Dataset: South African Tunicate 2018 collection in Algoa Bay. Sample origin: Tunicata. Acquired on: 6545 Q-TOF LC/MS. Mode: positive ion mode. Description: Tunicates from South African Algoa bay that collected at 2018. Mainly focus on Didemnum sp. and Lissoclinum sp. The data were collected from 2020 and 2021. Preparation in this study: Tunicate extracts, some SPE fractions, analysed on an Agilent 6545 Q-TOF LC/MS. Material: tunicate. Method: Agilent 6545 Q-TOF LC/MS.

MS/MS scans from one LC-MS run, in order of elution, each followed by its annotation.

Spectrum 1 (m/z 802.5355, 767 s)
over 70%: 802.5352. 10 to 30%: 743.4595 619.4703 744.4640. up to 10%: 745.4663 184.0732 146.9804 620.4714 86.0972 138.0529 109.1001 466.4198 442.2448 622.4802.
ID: Lipid PC 36:5 (C44H78NO8P, [M+Na]+); chains and positions are not fixed.
Assigned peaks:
109.1001 = C8H13+
138.0529 = C5H9NNaO2+
146.9804 = C2H5NaO4P+
442.2448 = C24H38NNaO3P+
466.4198 = C27H57NNaO3+
743.4595 = C41H69NaO8P+ (C3H9N lost)
744.4640 = C41H70NaO8P+•
802.5352 = C44H78NNaO8P+ (precursor)

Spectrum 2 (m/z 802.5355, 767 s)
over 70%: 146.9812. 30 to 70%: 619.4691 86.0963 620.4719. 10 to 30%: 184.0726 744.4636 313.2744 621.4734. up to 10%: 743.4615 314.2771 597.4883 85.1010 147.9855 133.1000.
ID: C44H78NNaO8P+; most likely C44H78NO8P as [M+Na]+. No structure assigned. Class: Glycerophospholipids.
Assigned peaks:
85.1010 = C6H13+
86.0963 = C5H12N+
133.1000 = C10H13+
146.9812 = C2H5NaO4P+
743.4615 = C41H69NaO8P+ (C3H9N lost)
744.4636 = C41H70NaO8P+•

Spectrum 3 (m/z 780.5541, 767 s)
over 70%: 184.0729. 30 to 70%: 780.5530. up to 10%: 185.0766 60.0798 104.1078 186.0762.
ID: Lipid: PC 36:5 (C44H78NO8P, [M+H]+).
Assigned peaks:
60.0798 = C3H10N+
780.5530 = C44H79NO8P+ (precursor)

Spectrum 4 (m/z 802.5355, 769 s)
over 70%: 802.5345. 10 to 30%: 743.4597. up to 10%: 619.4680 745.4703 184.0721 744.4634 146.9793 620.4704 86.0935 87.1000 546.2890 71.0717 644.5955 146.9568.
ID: Lipid PC 36:5 (C44H78NO8P, [M+Na]+); chains and positions are not fixed.
Assigned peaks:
644.5955 = C42H78NO3+
743.4597 = C41H69NaO8P+ (C3H9N lost)
802.5345 = C44H78NNaO8P+ (precursor)

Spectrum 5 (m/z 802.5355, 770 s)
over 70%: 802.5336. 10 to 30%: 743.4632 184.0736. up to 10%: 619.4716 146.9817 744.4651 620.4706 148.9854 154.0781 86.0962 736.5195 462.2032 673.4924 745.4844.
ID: C44H78NNaO8P+; most likely C44H78NO8P as [M+Na]+. No structure assigned. Class: Glycerophospholipids.
Assigned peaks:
86.0962 = C5H12N+
146.9817 = C2H5NaO4P+
619.4716 = C41H63O4+
736.5195 = C40H76NNaO7P+ (C4H2O lost)
743.4632 = C41H69NaO8P+ (C3H9N lost)
802.5336 = C44H78NNaO8P+ (precursor)

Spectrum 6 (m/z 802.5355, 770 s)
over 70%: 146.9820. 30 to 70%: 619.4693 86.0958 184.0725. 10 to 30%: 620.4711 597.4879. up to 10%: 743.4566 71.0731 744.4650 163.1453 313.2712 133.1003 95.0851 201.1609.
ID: C44H78NNaO8P+; most likely C44H78NO8P as [M+Na]+. No structure assigned. Class: Glycerophospholipids.
Assigned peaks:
86.0958 = C5H12N+
95.0851 = C7H11+
133.1003 = C10H13+
146.9820 = C2H5NaO4P+
313.2712 = C19H37O3+
743.4566 = C41H69NaO8P+ (C3H9N lost)

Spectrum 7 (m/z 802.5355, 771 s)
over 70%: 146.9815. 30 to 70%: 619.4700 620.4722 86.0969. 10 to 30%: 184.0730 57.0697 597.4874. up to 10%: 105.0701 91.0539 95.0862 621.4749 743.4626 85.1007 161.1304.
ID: C44H78NNaO8P+; most likely C44H78NO8P as [M+Na]+. No structure assigned. Class: Glycerophospholipids.
Assigned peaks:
57.0697 = C4H9+
85.1007 = C6H13+
86.0969 = C5H12N+
91.0539 = C7H7+
105.0701 = C8H9+
146.9815 = C2H5NaO4P+
597.4874 = C39H65O4+
620.4722 = C35H68NNaO4P+
743.4626 = C41H69NaO8P+ (C3H9N lost)

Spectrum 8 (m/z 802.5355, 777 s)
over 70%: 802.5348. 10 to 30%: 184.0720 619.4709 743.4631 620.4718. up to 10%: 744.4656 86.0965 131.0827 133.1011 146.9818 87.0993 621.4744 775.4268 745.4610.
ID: Ion formula C44H78NNaO8P+; adduct and structure open. Class: Glycerophospholipids.
Assigned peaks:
86.0965 = C5H12N+
133.1011 = C10H13+
146.9818 = C2H5NaO4P+
743.4631 = C41H69NaO8P+ (C3H9N lost)
744.4656 = C41H70NaO8P+•
745.4610 = C40H69NNaO8P+•
802.5348 = C44H78NNaO8P+ (precursor)

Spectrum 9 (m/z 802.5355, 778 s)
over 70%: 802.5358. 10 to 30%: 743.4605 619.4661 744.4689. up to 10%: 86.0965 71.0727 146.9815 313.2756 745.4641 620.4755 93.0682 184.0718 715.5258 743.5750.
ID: Lipid PC 36:5 (C44H78NO8P, [M+Na]+); chains and positions are not fixed.
Assigned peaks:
86.0965 = C5H12N+
146.9815 = C2H5NaO4P+
313.2756 = C22H35N+•
743.4605 = C41H69NaO8P+ (C3H9N lost)
744.4689 = C41H70NaO8P+•
745.4641 = C40H69NNaO8P+•
802.5358 = C44H78NNaO8P+ (precursor)

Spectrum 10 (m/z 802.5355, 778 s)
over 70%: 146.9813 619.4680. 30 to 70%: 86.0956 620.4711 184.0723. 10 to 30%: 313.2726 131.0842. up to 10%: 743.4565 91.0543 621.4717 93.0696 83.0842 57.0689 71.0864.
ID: C44H78NNaO8P+; most likely C44H78NO8P as [M+Na]+. No structure assigned. Class: Glycerophospholipids.
Assigned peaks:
57.0689 = C4H9+
86.0956 = C5H12N+
91.0543 = C7H7+
93.0696 = C7H9+
131.0842 = C10H11+
146.9813 = C2H5NaO4P+
313.2726 = C19H37O3+
743.4565 = C41H69NaO8P+ (C3H9N lost)

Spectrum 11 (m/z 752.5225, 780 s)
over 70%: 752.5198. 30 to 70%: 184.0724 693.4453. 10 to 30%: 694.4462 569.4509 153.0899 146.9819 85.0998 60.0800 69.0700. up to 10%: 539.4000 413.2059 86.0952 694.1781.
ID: Ion formula C40H76NNaO8P+; adduct and structure open. Class: Glycerophospholipids.
Assigned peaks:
60.0800 = C3H10N+
69.0700 = C5H9+
86.0952 = C5H12N+
146.9819 = C2H5NaO4P+
153.0899 = C9H13O2+
693.4453 = C37H67NaO8P+ (C3H9N lost)
752.5198 = C40H76NNaO8P+ (precursor)

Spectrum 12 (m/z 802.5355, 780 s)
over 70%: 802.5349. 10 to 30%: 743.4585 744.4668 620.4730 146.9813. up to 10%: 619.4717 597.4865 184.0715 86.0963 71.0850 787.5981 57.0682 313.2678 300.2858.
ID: Lipid PC 36:5 (C44H78NO8P, [M+Na]+); chains and positions are not fixed.
Assigned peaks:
71.0850 = C5H11+
86.0963 = C5H12N+
146.9813 = C2H5NaO4P+
619.4717 = C41H63O4+
620.4730 = C35H68NNaO4P+
743.4585 = C41H69NaO8P+ (C3H9N lost)
744.4668 = C41H70NaO8P+•
802.5349 = C44H78NNaO8P+ (precursor)

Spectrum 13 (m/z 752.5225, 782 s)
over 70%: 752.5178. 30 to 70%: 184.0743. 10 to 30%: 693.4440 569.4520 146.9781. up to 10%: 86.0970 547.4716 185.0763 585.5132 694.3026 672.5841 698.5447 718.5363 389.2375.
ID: Ion formula C40H76NNaO8P+; adduct and structure open. Class: Glycerophospholipids.
Assigned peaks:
86.0970 = C5H12N+
547.4716 = C35H63O4+
693.4440 = C37H67NaO8P+ (C3H9N lost)
752.5178 = C40H76NNaO8P+ (precursor)

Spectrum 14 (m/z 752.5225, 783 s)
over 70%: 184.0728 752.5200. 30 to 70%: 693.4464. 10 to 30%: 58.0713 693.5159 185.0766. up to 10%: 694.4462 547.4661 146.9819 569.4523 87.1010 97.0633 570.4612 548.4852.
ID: C42H75NO8P+; most likely C42H74NO8P as [M+H]+. No structure assigned. Class: Glycerophospholipids.
Assigned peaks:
570.4612 = C33H65NO4P+
693.4464 = C39H66O8P+ (C3H9N lost)
752.5200 = C42H75NO8P+ (precursor)

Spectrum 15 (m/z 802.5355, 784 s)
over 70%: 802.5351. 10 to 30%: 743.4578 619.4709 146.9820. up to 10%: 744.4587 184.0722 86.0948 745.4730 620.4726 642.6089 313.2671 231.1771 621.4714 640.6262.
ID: Lipid PC 36:5 (C44H78NO8P, [M+Na]+); chains and positions are not fixed.
Assigned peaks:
146.9820 = C2H5NaO4P+
743.4578 = C41H69NaO8P+ (C3H9N lost)
745.4730 = C41H71NaO8P+ (C3H7N lost)
802.5351 = C44H78NNaO8P+ (precursor)

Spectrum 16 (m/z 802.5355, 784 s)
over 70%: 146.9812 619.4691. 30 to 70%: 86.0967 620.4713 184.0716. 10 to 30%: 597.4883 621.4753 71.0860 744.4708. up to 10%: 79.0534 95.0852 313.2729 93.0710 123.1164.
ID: C44H78NNaO8P+; most likely C44H78NO8P as [M+Na]+. No structure assigned. Class: Glycerophospholipids.
Assigned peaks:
71.0860 = C5H11+
79.0534 = C6H7+
86.0967 = C5H12N+
95.0852 = C7H11+
123.1164 = C9H15+
146.9812 = C2H5NaO4P+
313.2729 = C19H37O3+
744.4708 = C41H70NaO8P+•

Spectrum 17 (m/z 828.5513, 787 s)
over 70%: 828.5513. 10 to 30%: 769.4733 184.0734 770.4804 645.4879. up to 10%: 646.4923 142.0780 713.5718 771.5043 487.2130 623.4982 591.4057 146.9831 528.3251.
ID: Ion formula C46H80NNaO8P+; adduct and structure open. Class: Glycerophospholipids.
Assigned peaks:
146.9831 = C4H4O4P+
645.4879 = C43H65O4+
769.4733 = C43H71NaO8P+ (C3H9N lost)
770.4804 = C43H72NaO8P+•
828.5513 = C46H80NNaO8P+ (precursor)

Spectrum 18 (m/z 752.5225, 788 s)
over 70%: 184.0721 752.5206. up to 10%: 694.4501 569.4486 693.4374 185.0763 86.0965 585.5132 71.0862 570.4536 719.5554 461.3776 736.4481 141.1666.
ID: PC 34:5, C42H74NO8P, [M+H]+; phosphatidylcholine by its class-specific fragments.
Assigned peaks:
86.0965 = C5H12N+
752.5206 = C42H75NO8P+ (precursor)

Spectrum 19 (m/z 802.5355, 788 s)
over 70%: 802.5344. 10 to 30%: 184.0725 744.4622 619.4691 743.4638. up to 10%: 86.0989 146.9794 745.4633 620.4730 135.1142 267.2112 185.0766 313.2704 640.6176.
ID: Ion formula C44H78NNaO8P+; adduct and structure open.
Assigned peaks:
267.2112 = C20H27+
743.4638 = C41H69NaO8P+ (C3H9N lost)
802.5344 = C44H78NNaO8P+ (precursor)

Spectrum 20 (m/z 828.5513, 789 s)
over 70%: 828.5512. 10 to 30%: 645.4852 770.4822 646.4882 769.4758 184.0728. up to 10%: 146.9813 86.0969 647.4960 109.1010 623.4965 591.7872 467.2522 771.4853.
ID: Ion formula C46H80NNaO8P+; adduct and structure open. Class: Glycerophospholipids.
Assigned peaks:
86.0969 = C5H12N+
109.1010 = C8H13+
146.9813 = C2H5NaO4P+
769.4758 = C43H71NaO8P+ (C3H9N lost)
770.4822 = C43H72NaO8P+•
828.5512 = C46H80NNaO8P+ (precursor)
